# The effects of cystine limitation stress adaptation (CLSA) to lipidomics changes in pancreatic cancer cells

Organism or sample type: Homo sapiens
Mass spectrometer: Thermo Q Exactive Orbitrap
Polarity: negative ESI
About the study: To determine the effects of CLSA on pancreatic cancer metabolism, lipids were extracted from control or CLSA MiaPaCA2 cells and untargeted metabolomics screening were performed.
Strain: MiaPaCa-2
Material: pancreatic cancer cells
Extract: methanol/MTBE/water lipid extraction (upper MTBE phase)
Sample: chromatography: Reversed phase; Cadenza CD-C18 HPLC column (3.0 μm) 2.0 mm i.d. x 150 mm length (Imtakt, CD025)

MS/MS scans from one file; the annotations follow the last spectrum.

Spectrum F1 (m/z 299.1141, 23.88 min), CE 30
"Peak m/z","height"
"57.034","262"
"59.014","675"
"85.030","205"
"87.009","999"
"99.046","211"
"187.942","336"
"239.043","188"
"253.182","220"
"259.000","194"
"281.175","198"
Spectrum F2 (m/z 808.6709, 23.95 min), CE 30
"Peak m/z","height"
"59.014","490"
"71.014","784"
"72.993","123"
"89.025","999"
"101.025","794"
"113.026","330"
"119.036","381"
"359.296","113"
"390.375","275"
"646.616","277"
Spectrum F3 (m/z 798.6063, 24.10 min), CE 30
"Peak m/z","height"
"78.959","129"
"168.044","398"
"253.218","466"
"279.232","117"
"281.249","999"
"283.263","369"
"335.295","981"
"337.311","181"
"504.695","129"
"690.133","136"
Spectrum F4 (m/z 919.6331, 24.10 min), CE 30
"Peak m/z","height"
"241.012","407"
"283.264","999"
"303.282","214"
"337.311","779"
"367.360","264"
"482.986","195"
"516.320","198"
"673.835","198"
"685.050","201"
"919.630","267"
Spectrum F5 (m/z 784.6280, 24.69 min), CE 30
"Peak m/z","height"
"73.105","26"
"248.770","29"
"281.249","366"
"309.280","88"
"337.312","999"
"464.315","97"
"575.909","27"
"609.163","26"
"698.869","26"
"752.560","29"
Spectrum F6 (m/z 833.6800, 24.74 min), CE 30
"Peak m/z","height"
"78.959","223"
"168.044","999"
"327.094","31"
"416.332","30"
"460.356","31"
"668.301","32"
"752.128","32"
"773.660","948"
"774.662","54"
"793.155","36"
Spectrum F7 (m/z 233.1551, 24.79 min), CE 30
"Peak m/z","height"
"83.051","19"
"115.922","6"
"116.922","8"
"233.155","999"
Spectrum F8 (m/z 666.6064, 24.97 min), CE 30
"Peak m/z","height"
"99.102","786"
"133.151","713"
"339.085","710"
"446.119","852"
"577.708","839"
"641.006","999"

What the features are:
F1 (299.1141): Ion formula C14H19O7-; adduct and structure open. Estimated probability 0.92.
Fragment ions: m/z 57.034 C3H5O- | m/z 59.014 C2H3O2- | m/z 85.030 C4H5O2- | m/z 87.009 C3H3O3- | m/z 99.046 C5H7O2-
F2 (808.6709): Ion formula C48H90NO8-; adduct and structure open.
Fragment ions: m/z 59.014 C2H3O2- | m/z 71.014 C3H3O2- | m/z 72.993 C2HO3- | m/z 89.025 C3H5O3- | m/z 101.025 C4H5O3- | m/z 119.036 C4H7O4- | m/z 359.296 C24H39O2- | m/z 390.375 C26H48NO- | m/z 646.616 C42H80NO3-
F3 (798.6063): Ion C45H85NO8P-, likely [M-H]- of C45H86NO8P; structure open. Class: Glycerophospholipids. Estimated probability 0.95.
Fragment ions: m/z 78.959 O3P- | m/z 168.044 C4H11NO4P- | m/z 253.218 C16H29O2- | m/z 279.232 C18H31O2- | m/z 281.249 C18H33O2- | m/z 335.295 C22H39O2- | m/z 337.311 C22H41O2-
F4 (919.6331): Fragments are those of a phosphatidylinositol. Mass fits PI 18:0_22:1, C49H93O13P, as [M-H]-.
Fragment ions: m/z 241.012 C6H10O8P- | m/z 283.264 C18H35O2- | m/z 337.311 C22H41O2- | m/z 367.360 C24H47O2- | m/z 516.320 C27H49O7P-• | m/z 919.630 C49H92O13P- precursor
F5 (784.6280): Ion C45H87NO7P-, likely [M-H]- of C45H88NO7P; structure open. Class: Glycerophospholipids. Estimated probability 0.94.
Fragment ions: m/z 281.249 C18H33O2- | m/z 309.280 C20H37O2- | m/z 337.312 C22H41O2- | m/z 464.315 C23H47NO6P-
F6 (833.6800): sphingomyelin; SM 40:0;O2; C45H93N2O6P; [M+HCOO]-.
Fragment ions: m/z 78.959 O3P- | m/z 168.044 C4H11NO4P-
F7 (233.1551): Ion formula C15H21O2-; adduct and structure open.
Fragment ions: m/z 83.051 C5H7O- | m/z 233.155 C15H21O2- precursor
F8 (666.6064): Unassigned.
